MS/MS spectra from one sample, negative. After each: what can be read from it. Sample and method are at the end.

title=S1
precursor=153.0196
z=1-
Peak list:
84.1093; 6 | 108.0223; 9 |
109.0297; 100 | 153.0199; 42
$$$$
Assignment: Ion C7H5O4-, likely [M-H]- of C7H6O4; structure open. Confidence 0.93. Elutes at 3.2 min. Energy setting: 77.
Structure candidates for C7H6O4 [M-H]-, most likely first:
  2,5-dihydroxybenzoic acid, O=C(O)c1cc(O)ccc1O: 41%
  2,4-Dihydroxybenzoic acid, O=C(O)c1ccc(O)cc1O: 11%
  not listed: 48%

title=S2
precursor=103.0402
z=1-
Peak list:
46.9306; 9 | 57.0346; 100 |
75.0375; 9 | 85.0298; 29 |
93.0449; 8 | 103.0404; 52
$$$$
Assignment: Main product ions: 85.0298 C4H5O2-, 57.0346 C3H5O-. Composition C4H7O3-; not identified further. Confidence 1.00. Elutes at 7.0 min. Energy setting: 77.

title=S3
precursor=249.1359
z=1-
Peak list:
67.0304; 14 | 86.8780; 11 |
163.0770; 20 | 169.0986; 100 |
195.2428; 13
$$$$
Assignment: Assigned ions: 169.0986 C8H13N2O2-, 163.0770 C10H11O2-, 67.0304 C3H3N2-. Ion C12H17N4O2-, likely [M-H]- of C12H18N4O2; structure open. Confidence 0.71. Elutes at 1.0 min. Energy setting: 77.
Structure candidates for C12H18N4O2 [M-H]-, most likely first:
  Cyclo(histidyl-leucyl), CC(C)CC1NC(=O)C(Cc2cnc[nH]2)NC1=O: 48%
  not listed: 52%

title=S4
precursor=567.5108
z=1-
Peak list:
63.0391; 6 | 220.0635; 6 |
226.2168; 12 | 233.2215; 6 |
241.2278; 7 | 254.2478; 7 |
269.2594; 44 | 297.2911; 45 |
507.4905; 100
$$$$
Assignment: Fragments: 507.4905 C32H63N2O2-, 297.2911 C18H37N2O-, 269.2594 C16H33N2O-. Ion C34H67N2O4-, likely [M+CH3COO]- of C32H64N2O2; structure open. Likely class: Fatty Acyls. Confidence 0.92. Elutes at 0.7 min. Energy setting: 77.
Structure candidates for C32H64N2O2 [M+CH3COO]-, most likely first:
  N-[2-(tetradecanoylamino)ethyl]hexadecanamide, CCCCCCCCCCCCCCCC(=O)NCCNC(=O)CCCCCCCCCCCCC: 48%
  N-[4-(tetradecanoylamino)butyl]tetradecanamide, CCCCCCCCCCCCCC(=O)NCCCCNC(=O)CCCCCCCCCCCCC: 3%
  not listed: 49%

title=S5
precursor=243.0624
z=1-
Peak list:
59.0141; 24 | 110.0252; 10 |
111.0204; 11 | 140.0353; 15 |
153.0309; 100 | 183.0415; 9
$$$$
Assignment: Assigned ions: 153.0309 C6H5N2O3-, 140.0353 C6H6NO3-, 111.0204 C4H3N2O2-. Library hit: Pseudouridine; C9H12N2O6; [M-H]-; Oc1nc(O)ncc1C1OC(CO)C(O)C1O. Belongs to Nucleosides, nucleotides, and analogues / Nucleoside and nucleotide analogues. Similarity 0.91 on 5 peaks. Elutes at 5.1 min. Energy setting: 77.

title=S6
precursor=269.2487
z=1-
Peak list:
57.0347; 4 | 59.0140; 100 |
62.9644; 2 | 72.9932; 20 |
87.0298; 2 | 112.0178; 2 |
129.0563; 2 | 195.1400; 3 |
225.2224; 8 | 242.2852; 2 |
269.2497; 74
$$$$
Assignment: Fragment formulas: 225.2224 C15H29O-, 59.0140 C2H3O2-, 57.0347 C3H5O-. Composition C17H33O2-; not identified further. May be an in-source fragment. Confidence 1.00. Elutes at 0.9 min. Energy setting: 77.

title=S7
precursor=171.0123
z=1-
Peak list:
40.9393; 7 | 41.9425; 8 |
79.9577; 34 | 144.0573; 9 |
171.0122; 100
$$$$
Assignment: Ion C7H7O3S-, likely [M-H]- of C7H8O3S; structure open. Confidence 0.98. Elutes at 1.9 min. Energy setting: 77.
Structure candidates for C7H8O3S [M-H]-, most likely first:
  p-Toluenesulfonic acid, Cc1ccc(S(=O)(=O)O)cc1: 48%
  Phenylmethanesulfonic acid, O=S(=O)(O)Cc1ccccc1: 14%
  2-Methylbenzenesulfonic acid, Cc1ccccc1S(=O)(=O)O: 8%
  not listed: 30%

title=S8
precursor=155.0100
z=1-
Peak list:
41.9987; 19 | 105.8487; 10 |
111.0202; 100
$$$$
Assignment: Fragments: 111.0202 C4H3N2O2-, 41.9987 CNO-. Ion C5H3N2O4-, likely [M-H]- of C5H4N2O4; structure open. Confidence 0.98. Elutes at 5.6 min. Energy setting: 77.
Structure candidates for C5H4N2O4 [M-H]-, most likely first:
  Orotic acid, O=C(O)c1cc(O)nc(O)n1: 36%
  1H-pyrazole-3,5-dicarboxylic acid, O=C(O)c1cc(C(=O)O)[nH]n1: 5%
  2,4-dihydroxypyrimidine-5-carboxylic acid, O=C(O)c1c[nH]c(=O)[nH]c1=O: 3%
  not listed: 56%

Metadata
Source: Escherichia coli
Instrument: Thermo Orbitrap Exploris 240
Strain: clinical isolate
Time: 0 h
Material: bacterial cell pellet
Dose: 4x MIC
Project: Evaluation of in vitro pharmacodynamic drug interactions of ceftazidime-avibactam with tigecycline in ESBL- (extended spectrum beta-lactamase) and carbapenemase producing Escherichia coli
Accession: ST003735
